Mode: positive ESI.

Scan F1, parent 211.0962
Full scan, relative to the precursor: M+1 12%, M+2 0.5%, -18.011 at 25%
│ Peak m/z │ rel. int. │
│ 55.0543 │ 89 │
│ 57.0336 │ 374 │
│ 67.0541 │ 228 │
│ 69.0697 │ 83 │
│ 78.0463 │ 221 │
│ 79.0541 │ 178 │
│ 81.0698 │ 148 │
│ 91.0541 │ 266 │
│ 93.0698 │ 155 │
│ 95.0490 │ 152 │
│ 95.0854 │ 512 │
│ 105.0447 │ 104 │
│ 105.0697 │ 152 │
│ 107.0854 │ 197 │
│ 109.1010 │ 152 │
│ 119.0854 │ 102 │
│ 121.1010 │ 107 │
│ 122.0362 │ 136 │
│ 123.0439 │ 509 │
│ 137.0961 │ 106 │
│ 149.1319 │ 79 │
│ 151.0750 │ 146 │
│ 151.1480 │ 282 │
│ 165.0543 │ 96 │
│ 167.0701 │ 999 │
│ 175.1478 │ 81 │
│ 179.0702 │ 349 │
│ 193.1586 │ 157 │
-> Composition C11H15O4+; not identified further. Elutes at 363 s. Energy setting: 60.
Peak formulas, by exact mass: 55.0543 = C4H7+; 57.0336 = C3H5O+; 67.0541 = C5H7+; 69.0697 = C5H9+; 78.0463 = C6H6+•; 79.0541 = C6H7+; 81.0698 = C6H9+; 91.0541 = C7H7+; 93.0698 = C7H9+; 95.0490 = C6H7O+; 95.0854 = C7H11+; 105.0697 = C8H9+; 107.0854 = C8H11+; 109.1010 = C8H13+; 119.0854 = C9H11+ loss of C2H4O4; 121.1010 = C9H13+ loss of C2H2O4; 122.0362 = C7H6O2+•; 123.0439 = C7H7O2+ loss of C4H8O2; 137.0961 = C9H13O+ loss of C2H2O3; 151.0750 = C9H11O2+ loss of C2H4O2; 165.0543 = C9H9O3+ loss of C2H6O; 167.0701 = C9H11O3+ loss of C2H4O; 179.0702 = C10H11O3+ loss of CH4O

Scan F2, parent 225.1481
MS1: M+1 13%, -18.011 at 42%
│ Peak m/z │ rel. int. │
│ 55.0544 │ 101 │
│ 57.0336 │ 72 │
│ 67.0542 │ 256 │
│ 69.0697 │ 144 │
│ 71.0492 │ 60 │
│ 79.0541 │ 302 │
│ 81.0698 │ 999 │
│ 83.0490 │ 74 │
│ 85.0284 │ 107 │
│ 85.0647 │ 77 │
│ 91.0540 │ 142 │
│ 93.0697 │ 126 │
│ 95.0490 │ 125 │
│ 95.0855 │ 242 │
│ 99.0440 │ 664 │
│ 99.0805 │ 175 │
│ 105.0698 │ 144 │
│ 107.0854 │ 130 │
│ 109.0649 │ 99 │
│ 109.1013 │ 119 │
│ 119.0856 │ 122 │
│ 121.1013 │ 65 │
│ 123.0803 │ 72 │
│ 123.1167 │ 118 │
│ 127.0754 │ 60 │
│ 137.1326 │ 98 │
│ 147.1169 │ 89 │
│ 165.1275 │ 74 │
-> Composition C13H21O3+; not identified further. Elutes at 367 s. Energy setting: 60.
Peak formulas, by exact mass: 55.0544 = C4H7+; 57.0336 = C3H5O+; 67.0542 = C5H7+; 69.0697 = C5H9+; 71.0492 = C4H7O+; 79.0541 = C6H7+; 81.0698 = C6H9+; 83.0490 = C5H7O+; 85.0284 = C4H5O2+; 85.0647 = C5H9O+; 91.0540 = C7H7+; 93.0697 = C7H9+; 95.0490 = C6H7O+; 95.0855 = C7H11+; 99.0440 = C5H7O2+; 99.0805 = C6H11O+; 105.0698 = C8H9+; 107.0854 = C8H11+; 109.0649 = C7H9O+; 109.1013 = C8H13+; 119.0856 = C9H11+; 121.1013 = C9H13+; 123.0803 = C8H11O+; 123.1167 = C9H15+; 127.0754 = C7H11O2+ loss of C6H10O; 137.1326 = C10H17+ loss of C3H4O3; 147.1169 = C11H15+ loss of C2H6O3; 165.1275 = C11H17O+ loss of C2H4O2

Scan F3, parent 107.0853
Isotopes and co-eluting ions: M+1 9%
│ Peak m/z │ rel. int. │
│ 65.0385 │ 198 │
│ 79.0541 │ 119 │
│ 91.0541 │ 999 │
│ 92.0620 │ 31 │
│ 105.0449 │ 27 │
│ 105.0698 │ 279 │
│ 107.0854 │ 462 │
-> Composition C8H11+; not identified further. Elutes at 380 s. Energy setting: 60.
Peak formulas, by exact mass: 65.0385 = C5H5+ loss of C3H6; 79.0541 = C6H7+ loss of C2H4; 91.0541 = C7H7+ loss of CH4; 107.0854 = C8H11+ precursor

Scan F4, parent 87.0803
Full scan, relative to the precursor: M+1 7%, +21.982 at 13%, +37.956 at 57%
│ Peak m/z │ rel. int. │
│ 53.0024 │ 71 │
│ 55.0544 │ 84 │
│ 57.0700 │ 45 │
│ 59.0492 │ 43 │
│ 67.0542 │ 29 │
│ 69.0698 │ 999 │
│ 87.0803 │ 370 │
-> C5H11O+; most likely C5H10O as [M+H]+. No structure assigned. Elutes at 365 s. Energy setting: 60.
Candidates for C5H10O [M+H]+, with the chance of each: Cyclopentanol, OC1CCCC1, p=25%; 2-Methyltetrahydrofuran, CC1CCCO1, p=5%; Isoprenol, C=C(C)CCO, p=4%; Tetrahydropyran, C1CCOCC1, p=3%; other, p=63%
Peak formulas, by exact mass: 55.0544 = C4H7+ loss of CH4O; 57.0700 = C4H9+ loss of CH2O; 59.0492 = C3H7O+ loss of C2H4; 69.0698 = C5H9+ loss of H2O; 87.0803 = C5H11O+ precursor

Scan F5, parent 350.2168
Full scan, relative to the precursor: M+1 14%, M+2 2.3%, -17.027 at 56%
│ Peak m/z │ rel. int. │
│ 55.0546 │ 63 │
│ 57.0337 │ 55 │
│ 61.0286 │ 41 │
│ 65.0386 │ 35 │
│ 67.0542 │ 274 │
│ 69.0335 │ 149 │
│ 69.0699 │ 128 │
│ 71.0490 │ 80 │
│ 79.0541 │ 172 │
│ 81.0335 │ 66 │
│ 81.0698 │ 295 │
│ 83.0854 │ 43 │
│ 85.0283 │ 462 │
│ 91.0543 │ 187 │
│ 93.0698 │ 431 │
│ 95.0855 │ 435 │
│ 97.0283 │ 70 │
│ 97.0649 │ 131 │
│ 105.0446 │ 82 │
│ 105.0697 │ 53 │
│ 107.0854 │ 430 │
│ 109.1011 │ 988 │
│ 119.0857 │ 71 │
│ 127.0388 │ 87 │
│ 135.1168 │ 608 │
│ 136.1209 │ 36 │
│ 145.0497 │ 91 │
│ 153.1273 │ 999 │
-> C16H32NO7+; most likely C16H28O7 as [M+NH4]+. No structure assigned. Class: Prenol lipids. Elutes at 376 s. Energy setting: 60.
Peak formulas, by exact mass: 55.0546 = C4H7+; 57.0337 = C3H5O+; 61.0286 = C2H5O2+; 67.0542 = C5H7+; 69.0335 = C4H5O+; 69.0699 = C5H9+; 71.0490 = C4H7O+; 79.0541 = C6H7+; 81.0335 = C5H5O+; 81.0698 = C6H9+; 83.0854 = C6H11+; 85.0283 = C4H5O2+; 91.0543 = C7H7+; 93.0698 = C7H9+; 95.0855 = C7H11+; 97.0283 = C5H5O2+; 97.0649 = C6H9O+; 105.0697 = C8H9+; 107.0854 = C8H11+; 109.1011 = C8H13+; 119.0857 = C9H11+; 127.0388 = C6H7O3+; 135.1168 = C10H15+; 145.0497 = C6H9O4+; 153.1273 = C10H17O+

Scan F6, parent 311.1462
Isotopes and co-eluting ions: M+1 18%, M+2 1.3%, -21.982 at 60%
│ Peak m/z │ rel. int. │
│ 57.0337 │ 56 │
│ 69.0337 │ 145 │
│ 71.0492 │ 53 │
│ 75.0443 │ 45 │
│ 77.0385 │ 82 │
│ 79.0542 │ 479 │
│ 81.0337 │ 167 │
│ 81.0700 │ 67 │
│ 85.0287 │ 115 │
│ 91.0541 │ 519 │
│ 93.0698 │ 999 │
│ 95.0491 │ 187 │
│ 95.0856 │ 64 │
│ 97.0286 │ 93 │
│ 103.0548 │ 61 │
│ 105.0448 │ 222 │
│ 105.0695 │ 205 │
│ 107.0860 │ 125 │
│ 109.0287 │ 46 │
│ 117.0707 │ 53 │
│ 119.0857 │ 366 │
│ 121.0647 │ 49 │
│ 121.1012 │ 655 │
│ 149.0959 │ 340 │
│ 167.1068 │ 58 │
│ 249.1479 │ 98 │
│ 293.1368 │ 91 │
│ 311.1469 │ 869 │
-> C14H24NaO6+; most likely C14H24O6 as [M+Na]+. No structure assigned. Another ion of the same compound would help confirm this. Elutes at 383 s. Energy setting: 60.
Peak formulas, by exact mass: 57.0337 = C3H5O+; 69.0337 = C4H5O+; 71.0492 = C4H7O+; 75.0443 = C3H7O2+; 77.0385 = C6H5+; 79.0542 = C6H7+; 81.0337 = C5H5O+; 81.0700 = C6H9+; 85.0287 = C4H5O2+; 91.0541 = C7H7+; 93.0698 = C7H9+; 95.0491 = C6H7O+; 95.0856 = C7H11+; 97.0286 = C5H5O2+; 103.0548 = C8H7+; 105.0695 = C8H9+; 107.0860 = C8H11+; 109.0287 = C6H5O2+; 117.0707 = C9H9+; 119.0857 = C9H11+; 121.0647 = C8H9O+; 121.1012 = C9H13+; 149.0959 = C10H13O+; 167.1068 = C10H15O2+; 311.1469 = C14H24NaO6+ precursor

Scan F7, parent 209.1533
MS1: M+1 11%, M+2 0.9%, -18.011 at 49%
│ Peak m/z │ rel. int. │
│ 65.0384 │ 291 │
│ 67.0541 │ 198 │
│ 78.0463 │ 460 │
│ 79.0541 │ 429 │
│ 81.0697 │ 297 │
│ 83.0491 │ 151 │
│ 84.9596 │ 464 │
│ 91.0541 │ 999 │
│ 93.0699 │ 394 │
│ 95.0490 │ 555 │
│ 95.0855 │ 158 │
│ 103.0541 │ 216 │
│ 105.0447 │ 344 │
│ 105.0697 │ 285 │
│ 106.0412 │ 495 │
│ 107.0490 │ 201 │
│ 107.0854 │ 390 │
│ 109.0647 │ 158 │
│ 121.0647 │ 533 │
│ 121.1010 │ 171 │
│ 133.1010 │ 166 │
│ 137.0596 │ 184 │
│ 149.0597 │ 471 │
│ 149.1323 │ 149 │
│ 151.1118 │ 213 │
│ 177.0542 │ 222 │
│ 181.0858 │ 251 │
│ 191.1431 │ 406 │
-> Composition C13H21O2+; not identified further. Elutes at 384 s. Energy setting: 60.
Peak formulas, by exact mass: 65.0384 = C5H5+; 67.0541 = C5H7+; 78.0463 = C6H6+•; 79.0541 = C6H7+; 81.0697 = C6H9+; 83.0491 = C5H7O+; 91.0541 = C7H7+; 93.0699 = C7H9+; 95.0490 = C6H7O+; 95.0855 = C7H11+; 103.0541 = C8H7+; 105.0697 = C8H9+; 106.0412 = C7H6O+•; 107.0490 = C7H7O+; 107.0854 = C8H11+; 109.0647 = C7H9O+; 121.0647 = C8H9O+ loss of C5H12O; 121.1010 = C9H13+ loss of C4H8O2; 133.1010 = C10H13+ loss of C3H8O2; 137.0596 = C8H9O2+ loss of C5H12; 149.1323 = C11H17+ loss of C2H4O2; 151.1118 = C10H15O+ loss of C3H6O; 191.1431 = C13H19O+ loss of H2O

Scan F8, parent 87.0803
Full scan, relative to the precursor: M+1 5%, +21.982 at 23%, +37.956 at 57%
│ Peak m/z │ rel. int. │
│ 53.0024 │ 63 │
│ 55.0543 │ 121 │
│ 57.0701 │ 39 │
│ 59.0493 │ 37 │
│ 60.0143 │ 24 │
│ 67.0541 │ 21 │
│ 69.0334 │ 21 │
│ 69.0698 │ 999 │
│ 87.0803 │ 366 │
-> C5H11O+; most likely C5H10O as [M+H]+. No structure assigned. Elutes at 382 s. Energy setting: 60.
Candidates for C5H10O [M+H]+, with the chance of each: Cyclopentanol, OC1CCCC1, p=25%; 2-Methyltetrahydrofuran, CC1CCCO1, p=5%; Isoprenol, C=C(C)CCO, p=4%; Tetrahydropyran, C1CCOCC1, p=3%; other, p=63%
Peak formulas, by exact mass: 55.0543 = C4H7+ loss of CH4O; 69.0698 = C5H9+ loss of H2O; 87.0803 = C5H11O+ precursor

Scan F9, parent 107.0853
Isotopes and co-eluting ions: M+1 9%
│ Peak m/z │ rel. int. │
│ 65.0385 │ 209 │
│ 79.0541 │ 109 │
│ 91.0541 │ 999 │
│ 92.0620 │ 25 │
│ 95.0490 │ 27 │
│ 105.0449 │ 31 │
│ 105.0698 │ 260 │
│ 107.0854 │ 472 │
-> Composition C8H11+; not identified further. Elutes at 368 s. Energy setting: 60.
Peak formulas, by exact mass: 65.0385 = C5H5+ loss of C3H6; 79.0541 = C6H7+ loss of C2H4; 91.0541 = C7H7+ loss of CH4; 107.0854 = C8H11+ precursor

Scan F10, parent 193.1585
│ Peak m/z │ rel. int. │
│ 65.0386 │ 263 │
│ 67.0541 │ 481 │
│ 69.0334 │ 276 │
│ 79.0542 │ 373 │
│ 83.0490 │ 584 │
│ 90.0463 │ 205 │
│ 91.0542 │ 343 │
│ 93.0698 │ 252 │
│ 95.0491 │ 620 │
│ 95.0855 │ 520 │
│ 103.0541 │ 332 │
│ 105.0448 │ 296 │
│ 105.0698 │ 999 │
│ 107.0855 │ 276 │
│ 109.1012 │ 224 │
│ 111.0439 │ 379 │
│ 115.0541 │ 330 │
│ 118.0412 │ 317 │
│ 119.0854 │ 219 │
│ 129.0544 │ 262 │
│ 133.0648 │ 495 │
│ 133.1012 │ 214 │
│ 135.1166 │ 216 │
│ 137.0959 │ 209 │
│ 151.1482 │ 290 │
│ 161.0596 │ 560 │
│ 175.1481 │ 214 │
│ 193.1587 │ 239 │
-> C13H21O+; most likely C13H20O as [M+H]+. No structure assigned. Elutes at 365 s. Energy setting: 60.
Candidates for C13H20O [M+H]+, with the chance of each: Ionone, CC(=O)C=CC1C(C)=CCCC1(C)C, p=8%; pseudoionone, CC(=O)C=CC=C(C)CCC=C(C)C, p=8%; other, p=84%
Peak formulas, by exact mass: 65.0386 = C5H5+; 67.0541 = C5H7+; 69.0334 = C4H5O+; 79.0542 = C6H7+; 83.0490 = C5H7O+; 90.0463 = C7H6+•; 91.0542 = C7H7+; 93.0698 = C7H9+; 95.0491 = C6H7O+ loss of C7H14; 95.0855 = C7H11+ loss of C6H10O; 103.0541 = C8H7+ loss of C5H14O; 105.0698 = C8H9+ loss of C5H12O; 107.0855 = C8H11+ loss of C5H10O; 109.1012 = C8H13+ loss of C5H8O; 119.0854 = C9H11+ loss of C4H10O; 133.1012 = C10H13+ loss of C3H8O; 135.1166 = C10H15+ loss of C3H6O; 137.0959 = C9H13O+ loss of C4H8; 151.1482 = C11H19+ loss of C2H2O; 175.1481 = C13H19+ loss of H2O; 193.1587 = C13H21O+ precursor

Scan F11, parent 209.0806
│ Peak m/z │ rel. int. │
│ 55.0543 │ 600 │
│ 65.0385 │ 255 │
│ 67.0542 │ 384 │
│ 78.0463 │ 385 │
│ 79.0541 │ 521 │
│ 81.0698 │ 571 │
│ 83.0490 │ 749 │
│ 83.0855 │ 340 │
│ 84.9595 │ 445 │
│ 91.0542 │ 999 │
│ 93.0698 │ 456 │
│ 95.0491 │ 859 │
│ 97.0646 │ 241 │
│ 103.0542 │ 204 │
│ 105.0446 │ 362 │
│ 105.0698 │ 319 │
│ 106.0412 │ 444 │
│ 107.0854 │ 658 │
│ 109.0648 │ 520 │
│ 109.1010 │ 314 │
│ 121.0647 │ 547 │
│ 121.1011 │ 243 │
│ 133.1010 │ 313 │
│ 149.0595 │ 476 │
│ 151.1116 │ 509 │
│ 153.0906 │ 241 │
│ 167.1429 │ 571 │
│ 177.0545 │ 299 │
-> Composition C11H13O4+; not identified further. Elutes at 366 s. Energy setting: 60.
Peak formulas, by exact mass: 55.0543 = C4H7+; 65.0385 = C5H5+; 67.0542 = C5H7+; 78.0463 = C6H6+•; 79.0541 = C6H7+; 81.0698 = C6H9+; 83.0490 = C5H7O+; 91.0542 = C7H7+; 93.0698 = C7H9+; 95.0491 = C6H7O+; 97.0646 = C6H9O+; 103.0542 = C8H7+; 105.0698 = C8H9+; 106.0412 = C7H6O+•; 107.0854 = C8H11+; 109.0648 = C7H9O+; 109.1010 = C8H13+ loss of C3O4; 121.0647 = C8H9O+ loss of C3H4O3; 121.1011 = C9H13+ loss of C2O4; 149.0595 = C9H9O2+ loss of C2H4O2; 153.0906 = C9H13O2+ loss of C2O2; 177.0545 = C10H9O3+ loss of CH4O

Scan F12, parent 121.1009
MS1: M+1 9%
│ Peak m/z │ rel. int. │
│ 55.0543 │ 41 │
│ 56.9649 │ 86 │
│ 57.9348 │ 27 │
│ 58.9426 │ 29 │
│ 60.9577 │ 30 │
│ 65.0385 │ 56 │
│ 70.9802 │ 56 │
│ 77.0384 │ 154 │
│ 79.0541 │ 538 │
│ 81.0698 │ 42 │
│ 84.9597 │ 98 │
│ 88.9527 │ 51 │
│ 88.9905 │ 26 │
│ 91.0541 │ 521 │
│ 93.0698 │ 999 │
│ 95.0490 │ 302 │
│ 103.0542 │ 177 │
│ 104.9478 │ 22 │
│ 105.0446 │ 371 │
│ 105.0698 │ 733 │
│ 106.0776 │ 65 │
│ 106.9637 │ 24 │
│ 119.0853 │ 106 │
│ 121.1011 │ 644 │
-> Composition C9H13+; not identified further. Elutes at 379 s. Energy setting: 60.
Candidates for C9H14O [M+H-H2O]+, with the chance of each: 2-methylocta-3,5,7-trien-2-ol, C=CC=CC=CC(C)(C)O, p=5%; nona-3,5,7-trien-2-ol, CC=CC=CC=CC(C)O, p=5%; 2,6-dimethylhept-5-en-3-yn-2-ol, CC(C)=CC#CC(C)(C)O, p=4%; other, p=86%
Peak formulas, by exact mass: 55.0543 = C4H7+ loss of C5H6; 65.0385 = C5H5+ loss of C4H8; 77.0384 = C6H5+ loss of C3H8; 79.0541 = C6H7+ loss of C3H6; 81.0698 = C6H9+ loss of C3H4; 91.0541 = C7H7+ loss of C2H6; 93.0698 = C7H9+ loss of C2H4; 105.0698 = C8H9+ loss of CH4; 121.1011 = C9H13+ precursor

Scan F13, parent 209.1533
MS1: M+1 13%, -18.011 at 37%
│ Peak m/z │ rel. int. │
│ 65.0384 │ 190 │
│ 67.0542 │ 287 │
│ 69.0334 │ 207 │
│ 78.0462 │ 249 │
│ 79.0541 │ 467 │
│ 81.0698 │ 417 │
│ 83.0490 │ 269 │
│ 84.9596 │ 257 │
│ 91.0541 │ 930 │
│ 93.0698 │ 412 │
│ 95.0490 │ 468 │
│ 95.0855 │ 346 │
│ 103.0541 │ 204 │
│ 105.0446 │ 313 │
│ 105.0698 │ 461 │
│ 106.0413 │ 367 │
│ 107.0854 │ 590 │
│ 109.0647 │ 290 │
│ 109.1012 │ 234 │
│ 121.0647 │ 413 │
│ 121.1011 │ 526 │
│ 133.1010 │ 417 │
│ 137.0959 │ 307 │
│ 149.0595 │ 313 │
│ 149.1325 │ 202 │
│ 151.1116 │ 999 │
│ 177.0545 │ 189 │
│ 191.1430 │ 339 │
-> Composition C13H21O2+; not identified further. Elutes at 370 s. Energy setting: 60.
Peak formulas, by exact mass: 65.0384 = C5H5+; 67.0542 = C5H7+; 69.0334 = C4H5O+; 78.0462 = C6H6+•; 79.0541 = C6H7+; 81.0698 = C6H9+; 83.0490 = C5H7O+; 91.0541 = C7H7+; 93.0698 = C7H9+; 95.0490 = C6H7O+; 95.0855 = C7H11+; 103.0541 = C8H7+; 105.0698 = C8H9+; 106.0413 = C7H6O+•; 107.0854 = C8H11+; 109.0647 = C7H9O+; 109.1012 = C8H13+; 121.0647 = C8H9O+ loss of C5H12O; 121.1011 = C9H13+ loss of C4H8O2; 133.1010 = C10H13+ loss of C3H8O2; 137.0959 = C9H13O+ loss of C4H8O; 149.1325 = C11H17+ loss of C2H4O2; 151.1116 = C10H15O+ loss of C3H6O; 191.1430 = C13H19O+ loss of H2O

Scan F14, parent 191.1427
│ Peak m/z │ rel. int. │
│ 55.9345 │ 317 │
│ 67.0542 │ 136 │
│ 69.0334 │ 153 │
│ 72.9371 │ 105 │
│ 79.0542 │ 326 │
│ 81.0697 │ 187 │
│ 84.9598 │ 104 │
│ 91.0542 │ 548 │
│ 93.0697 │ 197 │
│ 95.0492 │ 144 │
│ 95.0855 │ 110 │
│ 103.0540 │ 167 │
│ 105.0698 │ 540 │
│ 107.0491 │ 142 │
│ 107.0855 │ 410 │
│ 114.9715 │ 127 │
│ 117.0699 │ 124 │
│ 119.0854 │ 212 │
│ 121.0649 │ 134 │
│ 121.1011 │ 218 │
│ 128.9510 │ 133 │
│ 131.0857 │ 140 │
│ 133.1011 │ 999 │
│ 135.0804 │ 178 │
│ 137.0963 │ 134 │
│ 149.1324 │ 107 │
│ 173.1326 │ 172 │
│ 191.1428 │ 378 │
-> Composition C13H19O+; not identified further. Elutes at 371 s. Energy setting: 60.
Peak formulas, by exact mass: 67.0542 = C5H7+; 69.0334 = C4H5O+; 79.0542 = C6H7+; 81.0697 = C6H9+; 91.0542 = C7H7+; 93.0697 = C7H9+ loss of C6H10O; 95.0492 = C6H7O+ loss of C7H12; 95.0855 = C7H11+ loss of C6H8O; 103.0540 = C8H7+ loss of C5H12O; 105.0698 = C8H9+ loss of C5H10O; 107.0491 = C7H7O+ loss of C6H12; 107.0855 = C8H11+ loss of C5H8O; 117.0699 = C9H9+ loss of C4H10O; 119.0854 = C9H11+ loss of C4H8O; 121.0649 = C8H9O+ loss of C5H10; 121.1011 = C9H13+ loss of C4H6O; 131.0857 = C10H11+ loss of C3H8O; 133.1011 = C10H13+ loss of C3H6O; 135.0804 = C9H11O+ loss of C4H8; 137.0963 = C9H13O+ loss of C4H6; 149.1324 = C11H17+ loss of C2H2O; 173.1326 = C13H17+ loss of H2O; 191.1428 = C13H19O+ precursor

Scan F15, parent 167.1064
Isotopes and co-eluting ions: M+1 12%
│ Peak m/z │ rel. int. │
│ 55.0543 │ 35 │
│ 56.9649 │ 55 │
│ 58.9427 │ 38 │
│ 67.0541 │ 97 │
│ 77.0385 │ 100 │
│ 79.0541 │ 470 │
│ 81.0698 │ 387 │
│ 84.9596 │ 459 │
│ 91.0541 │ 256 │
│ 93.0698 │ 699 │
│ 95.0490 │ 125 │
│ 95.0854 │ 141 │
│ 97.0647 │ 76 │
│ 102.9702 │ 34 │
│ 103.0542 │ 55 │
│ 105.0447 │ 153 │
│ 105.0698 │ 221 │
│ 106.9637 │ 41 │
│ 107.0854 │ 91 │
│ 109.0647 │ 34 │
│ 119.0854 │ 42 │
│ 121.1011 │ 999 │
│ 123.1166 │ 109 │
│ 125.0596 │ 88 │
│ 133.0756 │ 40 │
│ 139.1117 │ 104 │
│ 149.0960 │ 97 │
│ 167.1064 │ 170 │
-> Composition C10H15O2+; not identified further. Elutes at 379 s. Energy setting: 60.
Peak formulas, by exact mass: 67.0541 = C5H7+; 77.0385 = C6H5+ loss of C4H10O2; 79.0541 = C6H7+ loss of C4H8O2; 81.0698 = C6H9+ loss of C4H6O2; 91.0541 = C7H7+ loss of C3H8O2; 93.0698 = C7H9+ loss of C3H6O2; 95.0490 = C6H7O+ loss of C4H8O; 95.0854 = C7H11+ loss of C3H4O2; 97.0647 = C6H9O+ loss of C4H6O; 103.0542 = C8H7+ loss of C2H8O2; 105.0698 = C8H9+ loss of C2H6O2; 107.0854 = C8H11+ loss of C2H4O2; 119.0854 = C9H11+ loss of CH4O2; 121.1011 = C9H13+ loss of CH2O2; 123.1166 = C9H15+ loss of CO2; 125.0596 = C7H9O2+ loss of C3H6; 139.1117 = C9H15O+ loss of CO; 149.0960 = C10H13O+ loss of H2O; 167.1064 = C10H15O2+ precursor

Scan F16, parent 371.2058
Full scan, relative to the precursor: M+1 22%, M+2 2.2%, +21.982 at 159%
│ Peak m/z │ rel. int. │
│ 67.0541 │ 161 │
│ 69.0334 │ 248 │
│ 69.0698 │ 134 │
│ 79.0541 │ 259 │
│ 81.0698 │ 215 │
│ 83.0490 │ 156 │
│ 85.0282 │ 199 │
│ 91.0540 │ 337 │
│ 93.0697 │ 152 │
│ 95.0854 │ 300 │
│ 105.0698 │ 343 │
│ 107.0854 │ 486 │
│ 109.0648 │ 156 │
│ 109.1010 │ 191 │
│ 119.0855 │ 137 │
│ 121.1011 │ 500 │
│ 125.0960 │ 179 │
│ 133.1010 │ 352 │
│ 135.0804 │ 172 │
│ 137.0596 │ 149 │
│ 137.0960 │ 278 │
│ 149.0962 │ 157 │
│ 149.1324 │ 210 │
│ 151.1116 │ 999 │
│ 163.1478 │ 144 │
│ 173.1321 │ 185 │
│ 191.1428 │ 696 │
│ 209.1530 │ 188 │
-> Composition C19H31O7+; not identified further. Elutes at 370 s. Energy setting: 60.
Peak formulas, by exact mass: 67.0541 = C5H7+; 69.0334 = C4H5O+; 69.0698 = C5H9+; 79.0541 = C6H7+; 81.0698 = C6H9+; 83.0490 = C5H7O+; 85.0282 = C4H5O2+; 91.0540 = C7H7+; 93.0697 = C7H9+; 95.0854 = C7H11+; 105.0698 = C8H9+; 107.0854 = C8H11+; 109.0648 = C7H9O+; 109.1010 = C8H13+; 119.0855 = C9H11+; 121.1011 = C9H13+; 125.0960 = C8H13O+; 133.1010 = C10H13+; 135.0804 = C9H11O+; 137.0596 = C8H9O2+; 137.0960 = C9H13O+; 149.0962 = C10H13O+; 149.1324 = C11H17+; 151.1116 = C10H15O+; 163.1478 = C12H19+; 173.1321 = C13H17+; 191.1428 = C13H19O+; 209.1530 = C13H21O2+

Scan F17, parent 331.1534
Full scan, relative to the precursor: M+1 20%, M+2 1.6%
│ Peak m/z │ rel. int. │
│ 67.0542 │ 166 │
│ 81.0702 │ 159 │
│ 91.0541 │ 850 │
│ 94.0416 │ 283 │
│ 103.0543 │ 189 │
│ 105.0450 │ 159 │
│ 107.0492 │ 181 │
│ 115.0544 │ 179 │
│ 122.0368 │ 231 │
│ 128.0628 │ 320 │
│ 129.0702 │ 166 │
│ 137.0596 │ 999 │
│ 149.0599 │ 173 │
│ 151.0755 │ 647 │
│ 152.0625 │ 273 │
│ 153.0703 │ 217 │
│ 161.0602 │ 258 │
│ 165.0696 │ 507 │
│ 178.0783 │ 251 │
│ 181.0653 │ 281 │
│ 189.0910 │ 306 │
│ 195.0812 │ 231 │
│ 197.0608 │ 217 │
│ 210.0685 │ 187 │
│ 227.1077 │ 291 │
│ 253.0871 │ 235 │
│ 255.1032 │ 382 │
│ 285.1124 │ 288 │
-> C19H23O5+; most likely C19H22O5 as [M+H]+. No structure assigned. Elutes at 369 s. Energy setting: 60.
Peak formulas, by exact mass: 67.0542 = C5H7+; 81.0702 = C6H9+; 91.0541 = C7H7+; 94.0416 = C6H6O+•; 103.0543 = C8H7+; 107.0492 = C7H7O+; 115.0544 = C9H7+; 122.0368 = C7H6O2+•; 128.0628 = C10H8+•; 129.0702 = C10H9+; 137.0596 = C8H9O2+; 149.0599 = C9H9O2+; 151.0755 = C9H11O2+; 152.0625 = C12H8+•; 153.0703 = C12H9+; 161.0602 = C10H9O2+; 165.0696 = C13H9+; 178.0783 = C14H10+•; 181.0653 = C13H9O+; 189.0910 = C12H13O2+; 195.0812 = C14H11O+; 285.1124 = C17H17O4+ loss of C2H6O

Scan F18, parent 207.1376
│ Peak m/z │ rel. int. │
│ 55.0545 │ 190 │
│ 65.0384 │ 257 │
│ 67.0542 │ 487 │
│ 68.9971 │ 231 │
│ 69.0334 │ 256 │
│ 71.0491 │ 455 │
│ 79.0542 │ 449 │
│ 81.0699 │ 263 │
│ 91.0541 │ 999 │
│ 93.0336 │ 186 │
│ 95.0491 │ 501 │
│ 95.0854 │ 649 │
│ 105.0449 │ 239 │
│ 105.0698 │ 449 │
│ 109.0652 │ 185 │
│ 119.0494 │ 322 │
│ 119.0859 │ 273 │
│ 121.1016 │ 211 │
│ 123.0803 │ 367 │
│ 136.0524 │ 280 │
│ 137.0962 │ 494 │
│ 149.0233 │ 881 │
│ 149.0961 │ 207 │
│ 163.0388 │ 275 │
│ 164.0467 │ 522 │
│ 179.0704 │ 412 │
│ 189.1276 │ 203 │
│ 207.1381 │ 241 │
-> Composition C13H19O2+; not identified further. Elutes at 371 s. Energy setting: 60.
Peak formulas, by exact mass: 55.0545 = C4H7+; 65.0384 = C5H5+; 67.0542 = C5H7+; 68.9971 = C3HO2+; 69.0334 = C4H5O+; 71.0491 = C4H7O+; 79.0542 = C6H7+; 81.0699 = C6H9+; 91.0541 = C7H7+; 93.0336 = C6H5O+; 95.0491 = C6H7O+; 95.0854 = C7H11+; 105.0698 = C8H9+; 109.0652 = C7H9O+ loss of C6H10O; 119.0494 = C8H7O+ loss of C5H12O; 119.0859 = C9H11+ loss of C4H8O2; 121.1016 = C9H13+ loss of C4H6O2; 123.0803 = C8H11O+ loss of C5H8O; 136.0524 = C8H8O2+•; 137.0962 = C9H13O+ loss of C4H6O; 149.0961 = C10H13O+ loss of C3H6O; 189.1276 = C13H17O+ loss of H2O; 207.1381 = C13H19O2+ precursor

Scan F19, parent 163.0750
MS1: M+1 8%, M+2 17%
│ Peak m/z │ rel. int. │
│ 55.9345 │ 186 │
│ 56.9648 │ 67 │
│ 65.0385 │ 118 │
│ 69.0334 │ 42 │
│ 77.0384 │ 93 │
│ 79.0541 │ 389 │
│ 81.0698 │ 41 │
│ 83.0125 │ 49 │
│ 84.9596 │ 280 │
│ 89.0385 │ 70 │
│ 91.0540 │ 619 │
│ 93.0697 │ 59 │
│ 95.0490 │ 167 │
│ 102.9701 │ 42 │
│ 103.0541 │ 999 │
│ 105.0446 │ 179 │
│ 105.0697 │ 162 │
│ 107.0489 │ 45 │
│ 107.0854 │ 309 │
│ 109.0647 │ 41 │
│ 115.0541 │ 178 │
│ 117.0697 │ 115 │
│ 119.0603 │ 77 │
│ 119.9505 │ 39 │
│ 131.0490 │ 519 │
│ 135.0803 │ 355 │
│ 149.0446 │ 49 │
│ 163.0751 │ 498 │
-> Composition C10H11O2+; not identified further. Elutes at 372 s. Energy setting: 60.
Candidates for C10H12O3 [M+H-H2O]+, with the chance of each: Coniferyl alcohol, COc1cc(C=CCO)ccc1O, p=10%; 4-methoxy-5-methyl-6-[(Z)-prop-1-enyl]pyran-2-one, CC=Cc1oc(=O)cc(OC)c1C, p=4%; other, p=86%
Peak formulas, by exact mass: 65.0385 = C5H5+ loss of C5H6O2; 69.0334 = C4H5O+ loss of C6H6O; 77.0384 = C6H5+ loss of C4H6O2; 79.0541 = C6H7+ loss of C4H4O2; 81.0698 = C6H9+ loss of C4H2O2; 83.0125 = C4H3O2+ loss of C6H8; 89.0385 = C7H5+ loss of C3H6O2; 91.0540 = C7H7+ loss of C3H4O2; 93.0697 = C7H9+ loss of C3H2O2; 95.0490 = C6H7O+ loss of C4H4O; 103.0541 = C8H7+ loss of C2H4O2; 105.0697 = C8H9+ loss of C2H2O2; 107.0854 = C8H11+ loss of C2O2; 109.0647 = C7H9O+ loss of C3H2O; 115.0541 = C9H7+ loss of CH4O2; 117.0697 = C9H9+ loss of CH2O2; 131.0490 = C9H7O+ loss of CH4O; 135.0803 = C9H11O+ loss of CO; 163.0751 = C10H11O2+ precursor

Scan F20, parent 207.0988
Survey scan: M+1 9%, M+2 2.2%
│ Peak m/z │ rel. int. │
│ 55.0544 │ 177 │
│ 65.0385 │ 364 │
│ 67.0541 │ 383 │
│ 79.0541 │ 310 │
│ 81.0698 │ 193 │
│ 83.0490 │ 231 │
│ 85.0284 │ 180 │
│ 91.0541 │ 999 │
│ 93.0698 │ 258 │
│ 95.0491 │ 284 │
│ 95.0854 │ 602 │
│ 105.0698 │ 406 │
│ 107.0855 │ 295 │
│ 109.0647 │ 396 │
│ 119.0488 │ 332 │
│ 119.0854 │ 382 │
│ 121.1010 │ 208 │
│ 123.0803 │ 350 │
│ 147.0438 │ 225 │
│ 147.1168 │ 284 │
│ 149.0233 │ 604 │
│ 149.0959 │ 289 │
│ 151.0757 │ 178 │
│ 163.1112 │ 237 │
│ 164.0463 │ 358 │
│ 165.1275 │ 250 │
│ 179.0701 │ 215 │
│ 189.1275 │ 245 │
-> Composition C10H16NaO3+; not identified further. Another ion of the same compound would help confirm this. Elutes at 379 s. Energy setting: 60.
Peak formulas, by exact mass: 55.0544 = C4H7+; 65.0385 = C5H5+; 67.0541 = C5H7+; 79.0541 = C6H7+; 81.0698 = C6H9+; 83.0490 = C5H7O+; 85.0284 = C4H5O2+; 91.0541 = C7H7+; 93.0698 = C7H9+; 95.0491 = C6H7O+; 95.0854 = C7H11+; 105.0698 = C8H9+; 107.0855 = C8H11+; 109.0647 = C7H9O+ loss of C3H7NaO2; 119.0488 = C8H7O+ loss of C2H9NaO2; 119.0854 = C9H11+ loss of CH5NaO3; 121.1010 = C9H13+ loss of CH3NaO3; 123.0803 = C8H11O+ loss of C2H5NaO2; 149.0959 = C10H13O+ loss of H3NaO2; 151.0757 = C9H11O2+ loss of CH5NaO

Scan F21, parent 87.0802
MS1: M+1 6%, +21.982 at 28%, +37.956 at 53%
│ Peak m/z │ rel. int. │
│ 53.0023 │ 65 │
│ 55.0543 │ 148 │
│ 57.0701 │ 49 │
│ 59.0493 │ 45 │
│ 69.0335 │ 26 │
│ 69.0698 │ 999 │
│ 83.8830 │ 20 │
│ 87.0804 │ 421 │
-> C5H11O+; most likely C5H10O as [M+H]+. No structure assigned. Elutes at 374 s. Energy setting: 60.
Candidates for C5H10O [M+H]+, with the chance of each: Cyclopentanol, OC1CCCC1, p=25%; 2-Methyltetrahydrofuran, CC1CCCO1, p=5%; Isoprenol, C=C(C)CCO, p=4%; Tetrahydropyran, C1CCOCC1, p=3%; other, p=63%
Peak formulas, by exact mass: 55.0543 = C4H7+ loss of CH4O; 57.0701 = C4H9+ loss of CH2O; 59.0493 = C3H7O+ loss of C2H4; 69.0698 = C5H9+ loss of H2O; 87.0804 = C5H11O+ precursor

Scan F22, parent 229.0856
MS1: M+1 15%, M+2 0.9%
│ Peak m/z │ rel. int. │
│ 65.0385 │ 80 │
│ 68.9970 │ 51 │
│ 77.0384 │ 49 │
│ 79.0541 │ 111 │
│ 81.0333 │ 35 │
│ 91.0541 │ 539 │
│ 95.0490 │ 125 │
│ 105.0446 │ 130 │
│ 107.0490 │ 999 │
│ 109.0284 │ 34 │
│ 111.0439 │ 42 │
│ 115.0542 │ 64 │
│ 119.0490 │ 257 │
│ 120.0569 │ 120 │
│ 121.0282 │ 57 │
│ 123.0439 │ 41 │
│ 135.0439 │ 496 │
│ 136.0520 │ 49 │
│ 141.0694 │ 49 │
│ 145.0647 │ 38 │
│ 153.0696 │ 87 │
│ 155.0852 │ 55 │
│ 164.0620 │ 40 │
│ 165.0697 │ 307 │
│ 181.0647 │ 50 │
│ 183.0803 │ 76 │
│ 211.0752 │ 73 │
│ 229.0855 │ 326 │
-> C14H13O3+; most likely C14H12O3 as [M+H]+. No structure assigned. Class: Stilbenes. Elutes at 387 s. Energy setting: 60.
Candidates for C14H12O3 [M+H]+, with the chance of each: Resveratrol, Oc1ccc(C=Cc2cc(O)cc(O)c2)cc1, p=29%; 3-[(E)-2-(3-hydroxyphenyl)ethenyl]benzene-1,2-diol, Oc1cccc(C=Cc2cccc(O)c2O)c1, p=8%; 4-[(E)-2-(4-hydroxyphenyl)ethenyl]benzene-1,2-diol, Oc1ccc(C=Cc2ccc(O)c(O)c2)cc1, p=7%; other, p=56%
Peak formulas, by exact mass: 65.0385 = C5H5+; 68.9970 = C3HO2+; 77.0384 = C6H5+; 79.0541 = C6H7+; 91.0541 = C7H7+; 95.0490 = C6H7O+; 107.0490 = C7H7O+; 111.0439 = C6H7O2+; 115.0542 = C9H7+; 119.0490 = C8H7O+; 120.0569 = C8H8O+•; 121.0282 = C7H5O2+; 123.0439 = C7H7O2+; 135.0439 = C8H7O2+ loss of C6H6O; 141.0694 = C11H9+ loss of C3H4O3; 153.0696 = C12H9+ loss of C2H4O3; 155.0852 = C12H11+ loss of C2H2O3; 165.0697 = C13H9+ loss of CH2O2 + H2O; 181.0647 = C13H9O+ loss of CH4O2; 183.0803 = C13H11O+ loss of CH2O2; 211.0752 = C14H11O2+ loss of H2O; 229.0855 = C14H13O3+ precursor

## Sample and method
Sample origin: Quercus ilex
Mass spectrometer: Thermo Q Exactive Orbitrap
Treatment: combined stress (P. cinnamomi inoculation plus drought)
Time: day 12
Material: leaf
Method: positive mode
Run details: chromatography: Reversed phase; ACQUITY UPLC BEH C18 (100 x 2.1mm,1.7um)
Project: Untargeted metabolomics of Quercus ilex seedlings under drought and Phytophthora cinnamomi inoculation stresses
